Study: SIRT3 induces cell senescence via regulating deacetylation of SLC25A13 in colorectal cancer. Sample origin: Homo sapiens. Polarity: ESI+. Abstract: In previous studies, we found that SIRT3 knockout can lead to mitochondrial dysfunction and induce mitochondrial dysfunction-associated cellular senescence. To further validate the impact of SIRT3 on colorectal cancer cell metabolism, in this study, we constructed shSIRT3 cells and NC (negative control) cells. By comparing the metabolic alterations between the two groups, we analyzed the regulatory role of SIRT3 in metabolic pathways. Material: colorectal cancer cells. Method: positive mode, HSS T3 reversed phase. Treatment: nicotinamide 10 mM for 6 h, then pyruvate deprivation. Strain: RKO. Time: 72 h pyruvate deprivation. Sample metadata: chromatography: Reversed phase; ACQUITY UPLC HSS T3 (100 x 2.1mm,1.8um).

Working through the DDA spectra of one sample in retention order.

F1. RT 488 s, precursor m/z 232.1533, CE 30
60.0814 111 C3H10N+
74.0605 106
85.0287 999 C4H5O2+
86.0320 30
86.0967 42
132.1015 27
144.1013 31 C7H14NO2+ (C4H8O2 lost)
173.0802 204 C8H13O4+ (C3H9N lost)
232.1534 544 precursor
Annotation?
[M+H]+ of CAR 4:0, C11H21NO4; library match, given at the level the spectrum supports. The spectrum gives chain length, not branching or attachment site.

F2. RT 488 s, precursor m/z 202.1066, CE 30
55.0185 15 C3H3O+
57.0705 43 C4H9+
67.0548 13 C5H7+
69.0704 62 C5H9+
70.0292 23 C3H4NO+
72.0449 101 C3H6NO+
73.0289 85 C3H5O2+
83.0495 14 C5H7O+
84.0810 12
85.0651 43 C5H9O+
86.0967 144 C5H12N+
87.0808 35 C5H11O+
90.0552 30 C3H8NO2+
95.0493 62 C6H7O+
96.0809 11
98.0238 170 C4H4NO2+
100.0395 89 C4H6NO2+
103.0754 28 C5H11O2+ (C4H5NO2 lost)
113.0595 36 C6H9O2+ (C3H7NO2 lost)
116.0341 244 C4H6NO3+ (C5H10O lost)
124.0754 160 C7H10NO+ (C2H6O3 lost)
130.0860 13 C6H12NO2+ (C3H4O2 lost)
132.1015 133 C6H14NO2+ (C3H2O2 lost)
142.0858 224 C7H12NO2+ (C2H4O2 lost)
143.0891 13
145.0492 39 C6H9O4+ (C3H7N lost)
148.0960 13 C6H14NO3+ (C3H2O lost)
156.1016 36 C8H14NO2+ (CH2O2 lost)
156.1377 34
157.1324 18
160.0962 119 C7H14NO3+ (C2H2O lost)
166.0856 35 C9H12NO2+ (2 H2O lost)
174.1119 46 C8H16NO3+ (CO lost)
184.0962 308 C9H14NO3+ (H2O lost)
185.0996 22
202.1066 999 precursor
What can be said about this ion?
Composition C9H16NO4+; not identified further. Likely class: Organooxygen compounds. May be an in-source fragment. (p = 1.00)

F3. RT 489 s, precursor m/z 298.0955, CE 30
61.0112 37 C2H5S+
136.0613 999 C5H6N5+ protonated adenine
137.0656 41
145.0311 25 C6H9O2S+
163.0417 24 C6H11O3S+ (*C1OC(CSC)C(O)C1O)
234.1114 45
262.1063 45
280.1166 65
298.0957 84 precursor
Identity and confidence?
C11H15N5O3S, seen as [M+H]+. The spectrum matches 5'-methylthioadenosine, n1cn(C2OC(CSC)C(O)C2O)c2ncnc(N)c12 (MSI level 2).

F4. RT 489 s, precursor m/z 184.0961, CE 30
57.0705 36 C4H9+
67.0547 30 C5H7+
69.0704 31 C5H9+
73.0288 24
85.0650 29 C5H9O+ (C4H5NO2 lost)
86.0967 66 C5H12N+ (C4H2O3 lost)
95.0493 143 C6H7O+ (C3H7NO2 lost)
96.0809 24
112.0757 23
113.0596 71 C6H9O2+ (C3H5NO lost)
117.9794 23
124.0754 719 C7H10NO+ (C2H4O2 lost)
125.0789 32
131.0698 33 C6H11O3+ (C3H3N lost)
142.0857 197 C7H12NO2+ (C2H2O lost)
156.1012 21
166.0856 159 C9H12NO2+ (H2O lost)
184.0961 999 precursor
Identity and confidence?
Composition C9H14NO3+; not identified further. (p = 0.99)

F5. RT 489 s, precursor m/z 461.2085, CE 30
70.0657 82 C4H8N+
72.0812 55 C4H10N+
84.0811 34
86.0967 66 C5H12N+
112.0367 25
129.1019 34
202.1066 23
224.0886 24
242.0989 999 C9H17NNaO5+
243.1024 68
444.2208 28
Identity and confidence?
Composition C18H34N2NaO10+; not identified further. (p = 0.92)

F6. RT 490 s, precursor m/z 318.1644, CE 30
70.0656 25
72.0812 20
84.0447 66 C4H6NO+
86.0967 999 C5H12N+
87.0999 38
130.0495 36 C5H8NO3+
132.1015 31 C6H14NO2+
141.0655 22 C6H9N2O2+
156.0648 52
159.0758 46 C6H11N2O3+
184.0596 21
187.0708 26 C7H11N2O4+
189.1226 295 C8H17N2O3+
190.1261 22
201.1222 22
243.1328 104
262.9707 28
318.1646 75 precursor
Best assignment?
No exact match. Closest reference: gamma-Glutamylleucine, CC(C)CC(N=C(O)CCC(N)C(=O)O)C(=O)O ([M+H]+ 261.1445), shifted by +57.0215 (+C2H3NO). Ion C13H24N3O6+, neutral C13H23N3O6. The link is tentative.

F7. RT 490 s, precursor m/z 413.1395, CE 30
70.0656 51
72.0813 20
86.0967 21
120.0653 177 C4H10NO3+ (*NC(C(=O)O)C(C)O)
120.0791 28
136.0613 981
137.0660 32
162.0404 759
163.0443 37
268.1026 33
281.0980 999 C9H17N2O8+
282.1008 105
What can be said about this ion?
N6-Threonylcarbamoyladenosine, C15H20N6O8, [M+H]+, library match (level 2). SMILES CC(O)C(NC(=O)Nc1ncnc2c1ncn2C1OC(CO)C(O)C1O)C(=O)O. (Nucleosides, nucleotides, and analogues / Purine nucleosides)

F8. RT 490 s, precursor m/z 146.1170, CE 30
55.0549 94 C4H7+ (C3H9NO2 lost)
83.0859 402 C6H11+ (CH5NO2 lost)
84.0891 37
86.0966 101 C5H12N+ (C2H4O2 lost)
91.0543 36
100.0215 37
100.0473 35
100.0756 39
100.1122 999 C6H14N+ (CH2O2 lost)
101.1154 61
118.0650 87
123.9640 43
146.1166 58 precursor
Which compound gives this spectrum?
Composition C7H16NO2+; not identified further. Likely class: Carboxylic acids and derivatives. (p = 1.00)

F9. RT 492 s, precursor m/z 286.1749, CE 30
70.0656 817 C4H8N+
71.0688 28
86.0603 52
86.0967 137 C5H12N+
116.0704 140 C5H10NO2+
127.0500 20
127.0863 999 C6H11N2O+
128.0703 23
128.0899 52
132.1013 27 C6H14NO2+
143.1174 46
155.0809 722 C7H11N2O2+
156.0650 53
156.0845 39
168.1376 76
229.1537 271 C11H21N2O3+ (C2H3NO lost)
230.1570 27
240.1326 28
240.1696 21
268.1642 31
269.1477 48
286.1753 207 precursor
What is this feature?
Level 3: related to the [M+H]+ ion of diprotin A, CCC(C)C(N)C(=O)N1CCCC1C(=O)NC(C(=O)O)C(C)CC, with -C4H8 (-56.0626 Da). Likely C13H23N3O4, observed as [M+H]+. The formula is firmer than the structure.

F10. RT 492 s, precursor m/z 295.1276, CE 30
58.0657 71 C3H8N+
62.0606 61 C2H8NO+
81.0702 290 C6H9+
84.0447 109 C4H6NO+
84.0811 146 C5H10N+
85.0652 69 C5H9O+
86.0967 383 C5H12N+
102.0914 591 C5H12NO+
115.0388 62 C5H7O3+
120.0806 220 C8H10N+
123.1166 703 C9H15+
124.1200 59
136.0753 169 C8H10NO+
143.0936 387
145.0490 153 C6H9O4+
146.0959 923 C10H12N+
147.0994 67
159.0648 78 C7H11O4+
164.0928 157
166.0857 153 C9H12NO2+
178.0855 79 C10H12NO2+
192.1011 999 C11H14NO2+
193.1047 80
193.1377 306
202.1066 568 C9H16NO4+ (C5H3NO lost)
203.1098 69
216.1221 248
223.8210 136
227.1378 58
231.1123 93 C13H15N2O2+ (CH2O2 + H2O lost)
245.1485 80
249.1223 831 C13H17N2O3+ (CH2O2 lost)
250.1256 110
250.1534 96
277.1166 93
295.1276 207 precursor
What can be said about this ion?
Ion C14H19N2O5+, likely [M+H]+ of C14H18N2O5; structure open. (p = 0.99).
Structure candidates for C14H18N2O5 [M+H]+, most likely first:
CC(NC(Cc1ccccc1)C(=O)O)C(=O)NCC(=O)O (in silico), p=16%
CC(NC(Cc1ccccc1)C(=O)NCC(=O)O)C(=O)O, p=6%
not listed, p=78%

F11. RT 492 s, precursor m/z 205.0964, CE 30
118.0648 28 C8H8N+ (C3H5NO2 lost)
132.0804 33 C9H10N+ (C2H3NO2 lost)
144.0803 85 C10H10N+ (CH3NO2 lost)
146.0595 479 C9H8NO+ (C2H5NO lost)
147.0629 38
159.0911 70 C10H11N2+ (CH2O2 lost)
170.0594 27 C11H8NO+ (H2O + NH3 lost)
188.0699 999 C11H10NO2+ (NH3 lost)
189.0733 101
Identity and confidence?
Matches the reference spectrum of Tryptophan. Formula C11H12N2O2, ion [M+H]+, structure NC(Cc1c[nH]c2ccccc12)C(=O)O. The spectrum does not separate it from O=C(O)CNCc1c[nH]c2ccccc12. (Organoheterocyclic compounds / Indoles and derivatives)

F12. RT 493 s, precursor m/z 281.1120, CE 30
58.0658 72
70.0292 43 C3H4NO+
81.0702 65
84.0811 29
88.0396 430 C3H6NO2+
91.0544 56 C7H7+ benzyl/tropylium
120.0806 921 C8H10N+ phenylalanine immonium
121.0840 59
123.1165 132
130.0647 51 C9H8N+
131.0488 56 C9H7O+
136.0613 100
143.0935 59
149.0591 47 C9H9O2+ (*C(Cc1ccccc1)C(=O)O)
162.0406 60
166.0856 999 C9H12NO2+ (*NC(Cc1ccccc1)C(=O)O)
167.0892 82
171.1246 75
172.0750 32 C11H10NO+
175.0859 306 C10H11N2O+
190.0856 35 C11H12NO2+ (C2H5NO3 lost)
200.0698 360 C12H10NO2+ (CH7NO3 lost)
201.0730 37
202.1065 92
216.1225 38
217.0965 64 C12H13N2O2+ (CH2O2 + H2O lost)
218.0807 28 C12H12NO3+ (CH5NO2 lost)
221.0911 232 C11H13N2O3+ (*C(N)C(=O)NC(Cc1ccccc1)C(=O)O)
235.1067 362 C12H15N2O3+ (CH2O2 lost)
236.1102 41
245.0912 45 C13H13N2O3+ (2 H2O lost)
246.0749 242
247.0788 30
258.1689 40
263.1013 84
281.1127 164 precursor
Which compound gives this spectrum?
[M+H]+, C13H16N2O5, NC(CC(=O)O)C(=O)NC(Cc1ccccc1)C(=O)O, Asp-Phe [level 2]

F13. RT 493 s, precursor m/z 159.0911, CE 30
55.9351 72
72.0449 16
72.9375 12
88.9689 12
90.9478 11
107.9505 12
113.9635 14
117.0570 14
117.9593 21
118.0649 129 C8H8N+ (C2H3N lost)
125.9608 11
128.9504 89
130.0648 83 C9H8N+ (CH3N lost)
132.0804 464 C9H10N+ (HCN lost)
133.0839 21
135.9450 47
135.9697 10
142.0647 66 C10H8N+ (NH3 lost)
146.9608 51
153.9552 32
159.0911 999 precursor
What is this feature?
Composition C10H11N2+; not identified further. (p = 0.96)

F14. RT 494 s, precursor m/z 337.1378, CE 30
70.0656 92 C4H8N+
84.0811 46 C5H10N+
86.0967 76 C5H12N+
120.0806 187 C8H10N+
123.1167 69 C9H15+
130.0648 199 C9H8N+
132.0804 190 C9H10N+
142.0492 100 C6H8NO3+
144.0803 151 C10H10N+
146.0595 343 C9H8NO+
156.0802 171 C11H10N+
166.0857 127 C9H12NO2+
168.0802 108 C12H10N+
183.0908 90 C12H11N2+
188.0544 242 C7H10NO5+
188.0701 999 C11H10NO2+
189.0732 83
202.0855 145 C12H12NO2+
202.1065 80 C9H16NO4+
210.0908 72 C14H12NO+
228.1039 102
229.0962 731 C13H13N2O2+
230.0996 100
246.1113 196
255.1113 57
265.0955 74
271.1065 148
273.1219 118
283.1064 122
284.0872 52
301.1169 308
302.0999 509
303.1039 82
319.1274 484
320.1308 90
337.1384 134 precursor
What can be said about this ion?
Ion C16H21N2O6+, likely [M+H]+ of C16H20N2O6; structure open. (p = 0.97).
Structure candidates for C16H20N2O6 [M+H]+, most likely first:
NC(Cc1cn(C2OCC(O)C(O)C2O)c2ccccc12)C(=O)O, p=8%
NC(Cc1c(C2OCC(O)C(O)C2O)[nH]c2ccccc12)C(=O)O, p=8%
NC(Cc1cn(C2OC(CO)C(O)C2O)c2ccccc12)C(=O)O (in silico), p=5%
O=C(O)C1Cc2c([nH]c3ccccc23)C(C(O)C(O)C(O)CO)N1, p=5%
not listed, p=74%

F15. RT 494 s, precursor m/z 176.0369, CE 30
58.9956 40
61.0113 21
72.0812 261 C4H10N+
76.0220 34
86.9902 64 C3H3OS+ (C3H7NO2 lost)
87.0266 107 C4H7S+ (C2H3NO3 lost)
88.0218 304 C3H6NS+ (C3H4O3 lost)
88.0395 40 C3H6NO2+ (C3H4OS lost)
102.0373 69 C4H8NS+ (C2H2O3 lost)
102.0550 23
105.0005 48 C3H5O2S+ (C3H5NO lost)
113.0419 31
119.0729 30
130.0319 37
130.0682 97
134.0266 999 C4H8NO2S+ (C2H2O lost)
135.0303 24
146.9604 24
148.0421 39
158.0959 68
159.0468 256
176.0370 270 precursor
Identity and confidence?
Best ion formula, uncertain: C6H10NO3S+. (p = 0.63)

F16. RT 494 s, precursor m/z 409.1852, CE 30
70.0656 464 C4H8N+
72.0813 134 C4H10N+
84.0447 161 C4H6NO+
84.0809 107 C5H10N+
86.0968 428 C5H12N+
88.0395 76 C3H6NO2+
102.0550 124 C4H8NO2+
110.0713 54 C5H8N3+
116.0707 51 C5H10NO2+
120.0805 257 C8H10N+
129.1020 195 C6H13N2O+
130.0497 67 C5H8NO3+
136.0614 89
136.0750 73 C8H10NO+
141.1017 26
146.0596 157 C9H8NO+
159.0909 27
166.0854 180 C9H12NO2+
181.0600 104 C8H9N2O3+
182.0808 57 C9H12NO3+
188.0699 999 C11H10NO2+
189.0732 86
199.0710 73 C8H11N2O4+
200.1385 25
201.1228 189 C9H17N2O3+
205.0964 435 C11H13N2O2+
213.1223 82 C10H17N2O3+
217.0811 185
226.1544 26
229.1166 36
229.1542 27
235.1066 24
245.0756 109
247.1096 24
314.1819 22
359.2641 44
Identity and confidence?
Composition C22H25N4O4+; not identified further. Likely class: Carboxylic acids and derivatives. (p = 0.98).
Structure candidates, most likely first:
Tryptophan, NC(Cc1c[nH]c2ccccc12)C(=O)O as [2M+H]+, p=25%
NCC(=O)NC(Cc1ccccc1)C(=O)NC(Cc1c[nH]c2ccccc12)C(=O)O as [M+H]+, p=9%
not listed, p=66%

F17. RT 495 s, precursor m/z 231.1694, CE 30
55.0549 38 C4H7+
72.0813 999 C4H10N+
73.0846 31
85.0287 140
86.0967 116 C5H12N+
132.1015 48 C6H14NO2+ (C5H9NO lost)
173.0804 30
231.1693 105 precursor
Best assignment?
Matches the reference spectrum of ValylIsoleucine. Formula C11H22N2O3, ion [M+H]+, structure CCC(C)C(NC(=O)C(N)C(C)C)C(=O)O. A positional isomer or stereoisomer could give the same spectrum. Class: Organic acids and derivatives > Carboxylic acids and derivatives.

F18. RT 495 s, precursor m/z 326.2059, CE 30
70.0656 999 C4H8N+
71.0689 30
86.0967 63 C5H12N+
98.0602 49 C5H8NO+
98.9843 69
116.0705 116 C5H10NO2+
126.0547 59 C6H8NO2+
183.1485 306 C10H19N2O+
184.1515 21
195.1120 43 C10H15N2O2+
211.1433 163 C11H19N2O2+
213.1227 48 C10H17N2O3+
229.1538 755 C11H21N2O3+ (C5H7NO lost)
230.1570 68
326.2060 520 precursor
Annotation?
Ion C16H28N3O4+, likely [M+H]+ of C16H27N3O4; structure open. (p = 0.96).
Structure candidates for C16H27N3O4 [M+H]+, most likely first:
Pro-Ile-Pro, CCC(C)C(NC(=O)C1CCCN1)C(=O)N1CCCC1C(=O)O, p=15%
Ile-Pro-Pro, CCC(C)C(N)C(=O)N1CCCC1C(=O)N1CCCC1C(=O)O, p=8%
Pro-Leu-Pro, CC(C)CC(NC(=O)C1CCCN1)C(=O)N1CCCC1C(=O)O, p=7%
not listed, p=70%
